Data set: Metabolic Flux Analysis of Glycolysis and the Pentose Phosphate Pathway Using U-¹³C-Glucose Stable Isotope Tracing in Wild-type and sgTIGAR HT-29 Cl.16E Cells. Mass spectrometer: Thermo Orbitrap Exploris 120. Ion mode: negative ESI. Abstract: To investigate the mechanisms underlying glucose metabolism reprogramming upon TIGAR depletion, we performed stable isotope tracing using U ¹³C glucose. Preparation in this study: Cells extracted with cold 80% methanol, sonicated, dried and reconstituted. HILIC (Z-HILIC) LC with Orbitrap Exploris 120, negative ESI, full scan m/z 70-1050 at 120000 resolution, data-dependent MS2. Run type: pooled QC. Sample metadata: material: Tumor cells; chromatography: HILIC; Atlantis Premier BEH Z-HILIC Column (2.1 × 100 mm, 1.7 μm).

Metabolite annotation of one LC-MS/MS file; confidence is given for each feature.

Scan(spectrum=1, selected_ion_mz=144.0316, charge="1-", rt_seconds=225, collision_energy=40, data=[(59.014,0.052),(61.989,0.074),(90.010,0.061,"C4N3- (C2H2N2 lost)"),(117.021,0.140),(144.032,1.000,"C6H2N5- precursor")])
Assignment: The ion is C6H2N5-.

Scan(spectrum=2, selected_ion_mz=118.0510, charge="1-", rt_seconds=226, collision_energy=25, data=[(59.014,0.029),(66.010,0.029),(72.009,0.049,"C2H2NO2- (C2H6O lost)"),(74.025,1.000,"C2H4NO2- (C2H4O lost)"),(90.010,0.103),(118.051,0.461,"C4H8NO3- precursor")])
Assignment: The ion is C4H8NO3-. Class: Carboxylic acids and derivatives.

Scan(spectrum=3, selected_ion_mz=101.0608, charge="1-", rt_seconds=226, collision_energy=50, data=[(55.019,0.823,"C3H3O- (C2H6O lost)"),(57.035,0.153,"C3H5O- (C2H4O lost)"),(59.014,0.836,"C2H3O2- (C3H6 lost)"),(73.029,1.000,"C3H5O2- (C2H4 lost)"),(83.014,0.238),(101.061,0.683,"C5H9O2- precursor")])
Assignment: C5H9O2-; most likely C5H10O2 as [M-H]-. No structure assigned.
Ranked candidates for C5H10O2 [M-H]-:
Ethyl propionate, CCOC(=O)CC, p=58%
2-methylbutanoate, CCC(C)C(=O)O, p=4%
none of these, p=38%

Scan(spectrum=4, selected_ion_mz=134.0472, charge="1-", rt_seconds=227, collision_energy=10, data=[(66.010,0.043),(78.026,0.010),(93.020,0.014),(107.024,0.044),(107.037,0.012,"C4H3N4- (HCN lost)"),(134.047,1.000,"C5H4N5- precursor")])
Assignment: The ion is C5H4N5-.

Scan(spectrum=5, selected_ion_mz=117.0194, charge="1-", rt_seconds=227, collision_energy=50, data=[(59.014,0.307,"C2H3O2- (C2H2O2 lost)"),(65.015,0.035),(73.030,0.553,"C3H5O2- (CO2 lost)"),(90.010,0.107),(99.009,0.032,"C4H3O3- (H2O lost)"),(99.926,0.075),(117.021,1.000,"C4H5O4- precursor")])
Assignment: The ion is C4H5O4-.

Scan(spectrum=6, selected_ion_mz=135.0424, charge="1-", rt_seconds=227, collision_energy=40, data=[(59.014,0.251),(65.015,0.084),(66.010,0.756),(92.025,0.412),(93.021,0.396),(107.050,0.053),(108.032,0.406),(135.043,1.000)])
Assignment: C4H3N6-; most likely C4H4N6 as [M-H]-. No structure assigned.
Ranked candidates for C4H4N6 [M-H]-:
8-Azaadenine, Nc1ncnc2n[nH]nc12, p=27%
5H-imidazo[4,5-d]triazin-4-amine, Nc1nnnc2nc[nH]c12, p=8%
none of these, p=65%

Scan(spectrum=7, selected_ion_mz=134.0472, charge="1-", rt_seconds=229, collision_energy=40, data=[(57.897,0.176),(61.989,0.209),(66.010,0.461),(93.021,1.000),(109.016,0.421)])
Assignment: The ion is C5H4N5-.

Scan(spectrum=8, selected_ion_mz=144.0316, charge="1-", rt_seconds=231, collision_energy=40, data=[(61.989,0.118),(90.010,0.056,"C4N3- (C2H2N2 lost)"),(117.021,0.175),(130.895,0.040),(144.032,1.000,"C6H2N5- precursor")])
Assignment: The ion is C6H2N5-.

Scan(spectrum=9, selected_ion_mz=92.0254, charge="1-", rt_seconds=231, collision_energy=40, data=[(65.014,0.552,"C3HN2- (HCN lost)"),(66.010,0.223),(92.025,1.000,"C4H2N3- precursor")])
Assignment: C4H2N3-; most likely C4H3N3 as [M-H]-. No structure assigned.

Scan(spectrum=10, selected_ion_mz=101.0608, charge="1-", rt_seconds=232, collision_energy=50, data=[(53.014,0.190),(55.019,0.176,"C3H3O- (C2H6O lost)"),(59.014,0.810,"C2H3O2- (C3H6 lost)"),(73.030,0.873,"C3H5O2- (C2H4 lost)"),(74.108,0.235),(79.904,0.203),(101.061,1.000,"C5H9O2- precursor")])
Assignment: The ion is C5H9O2-.
Ranked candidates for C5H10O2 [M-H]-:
2-methylcyclobutane-1,1-diol, CC1CCC1(O)O, p=26%
Ethyl propionate, CCOC(=O)CC, p=7%
none of these, p=67%

Scan(spectrum=11, selected_ion_mz=117.0195, charge="1-", rt_seconds=233, collision_energy=50, data=[(59.014,1.000,"C2H3O2- (C2H2O2 lost)"),(69.059,0.070),(73.030,0.992,"C3H5O2- (CO2 lost)"),(74.025,0.088),(90.010,0.155),(99.926,0.321),(117.020,0.864,"C4H5O4- precursor")])
Assignment: The ion is C4H5O4-.

Scan(spectrum=12, selected_ion_mz=93.0095, charge="1-", rt_seconds=233, collision_energy=40, data=[(64.006,0.052),(65.015,1.000,"C3HN2- (CO lost)"),(65.998,0.076,"C3NO- (HCN lost)"),(66.010,0.427)])
Assignment: C4HN2O-; most likely C4H2N2O as [M-H]-. No structure assigned.
Ranked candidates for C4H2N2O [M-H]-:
2-(hydroxymethylidene)propanedinitrile, N#CC(C#N)=CO, p=29%
none of these, p=71%

Scan(spectrum=13, selected_ion_mz=130.0874, charge="1-", rt_seconds=234, collision_energy=20, data=[(86.025,0.037,"C3H4NO2- (C3H8 lost)"),(88.040,0.013,"C3H6NO2- (C3H6 lost)"),(130.087,1.000,"C6H12NO2- precursor")])
Assignment: C6H12NO2-; most likely C6H13NO2 as [M-H]-. No structure assigned. Class: Carboxylic acids and derivatives.

Scan(spectrum=14, selected_ion_mz=134.0472, charge="1-", rt_seconds=234, collision_energy=10, data=[(66.010,0.027),(70.881,0.007),(107.024,0.033),(107.037,0.012,"C4H3N4- (HCN lost)"),(134.047,1.000,"C5H4N5- precursor")])
Assignment: The ion is C5H4N5-.

Scan(spectrum=15, selected_ion_mz=101.0608, charge="1-", rt_seconds=237, collision_energy=50, data=[(55.019,0.277,"C3H3O- (C2H6O lost)"),(59.014,1.000,"C2H3O2- (C3H6 lost)"),(59.968,0.140),(73.030,0.647,"C3H5O2- (C2H4 lost)"),(73.972,0.140),(101.061,0.978,"C5H9O2- precursor")])
Assignment: C5H9O2-; most likely C5H10O2 as [M-H]-. No structure assigned.
Ranked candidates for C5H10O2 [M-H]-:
Ethyl propionate, CCOC(=O)CC, p=56%
2-methylbutanoate, CCC(C)C(=O)O, p=4%
none of these, p=40%

Scan(spectrum=16, selected_ion_mz=92.0254, charge="1-", rt_seconds=237, collision_energy=40, data=[(65.015,0.765,"C3HN2- (HCN lost)"),(66.010,0.111),(92.026,1.000,"C4H2N3- precursor")])
Assignment: C4H2N3-; most likely C4H3N3 as [M-H]-. No structure assigned.

Scan(spectrum=17, selected_ion_mz=93.0094, charge="1-", rt_seconds=238, collision_energy=40, data=[(65.015,0.879,"C3HN2- (CO lost)"),(65.999,0.090,"C3NO- (HCN lost)"),(66.010,0.312),(93.010,1.000,"C4HN2O- precursor")])
Assignment: C4HN2O-; most likely C4H2N2O as [M-H]-. No structure assigned.
Ranked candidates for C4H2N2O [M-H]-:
2-(hydroxymethylidene)propanedinitrile, N#CC(C#N)=CO, p=29%
none of these, p=71%

Scan(spectrum=18, selected_ion_mz=130.0873, charge="1-", rt_seconds=239, collision_energy=20, data=[(86.025,0.011,"C3H4NO2- (C3H8 lost)"),(88.040,0.012,"C3H6NO2- (C3H6 lost)"),(128.036,0.005),(130.087,1.000,"C6H12NO2- precursor")])
Assignment: C6H12NO2-; most likely C6H13NO2 as [M-H]-. No structure assigned.

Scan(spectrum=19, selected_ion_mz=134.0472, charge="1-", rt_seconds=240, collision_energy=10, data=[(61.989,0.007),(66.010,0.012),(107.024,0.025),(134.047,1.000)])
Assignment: The ion is C5H4N5-.

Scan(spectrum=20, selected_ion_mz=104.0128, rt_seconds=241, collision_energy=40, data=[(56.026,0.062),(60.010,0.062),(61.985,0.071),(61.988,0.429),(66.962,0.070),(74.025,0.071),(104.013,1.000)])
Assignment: No annotation.

Scan(spectrum=21, selected_ion_mz=101.0244, charge="1-", rt_seconds=241, collision_energy=40, data=[(59.014,1.000,"C2H3O2- (C2H2O lost)"),(73.029,0.731,"C3H5O2- (CO lost)"),(101.025,0.789,"C4H5O3- precursor")])
Assignment: The ion is C4H5O3-.

Scan(spectrum=22, selected_ion_mz=135.0300, charge="1-", rt_seconds=241, collision_energy=10, data=[(59.014,0.011,"C2H3O2- (C2H4O3 lost)"),(61.989,0.012),(66.010,0.037),(72.028,0.007),(75.009,0.278,"C2H3O3- (C2H4O2 lost)"),(77.022,0.007),(85.885,0.008),(89.025,0.022,"C3H5O3- (CH2O2 lost)"),(93.021,0.037),(108.032,0.070),(117.019,0.044,"C4H5O4- (H2O lost)"),(135.030,1.000,"C4H7O5- precursor")])
Assignment: The ion is C4H7O5-.

Scan(spectrum=23, selected_ion_mz=128.0353, charge="1-", rt_seconds=242, collision_energy=20, data=[(82.030,0.010,"C4H4NO- (CH2O2 lost)"),(84.046,0.027,"C4H6NO- (CO2 lost)"),(86.024,0.013,"C3H4NO2- (C2H2O lost)"),(128.035,1.000,"C5H6NO3- precursor")])
Assignment: The ion is C5H6NO3-. Class: Carboxylic acids and derivatives.

Scan(spectrum=24, selected_ion_mz=133.0141, charge="1-", rt_seconds=242, collision_energy=40, data=[(59.014,0.243,"C2H3O2- (C2H2O3 lost)"),(71.014,0.527,"C3H3O2- (CH2O3 lost)"),(72.993,0.360,"C2HO3- (C2H4O2 lost)"),(78.010,0.239),(115.004,0.605,"C4H3O4- (H2O lost)"),(133.015,1.000,"C4H5O5- precursor")])
Assignment: The ion is C4H5O5-.

Scan(spectrum=25, selected_ion_mz=101.0608, charge="1-", rt_seconds=242, collision_energy=50, data=[(55.019,0.155,"C3H3O- (C2H6O lost)"),(59.014,0.905,"C2H3O2- (C3H6 lost)"),(73.030,0.663,"C3H5O2- (C2H4 lost)"),(101.061,1.000,"C5H9O2- precursor")])
Assignment: C5H9O2-; most likely C5H10O2 as [M-H]-. No structure assigned.
Ranked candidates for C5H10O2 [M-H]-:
Ethyl propionate, CCOC(=O)CC, p=56%
2-methylbutanoate, CCC(C)C(=O)O, p=4%
none of these, p=40%
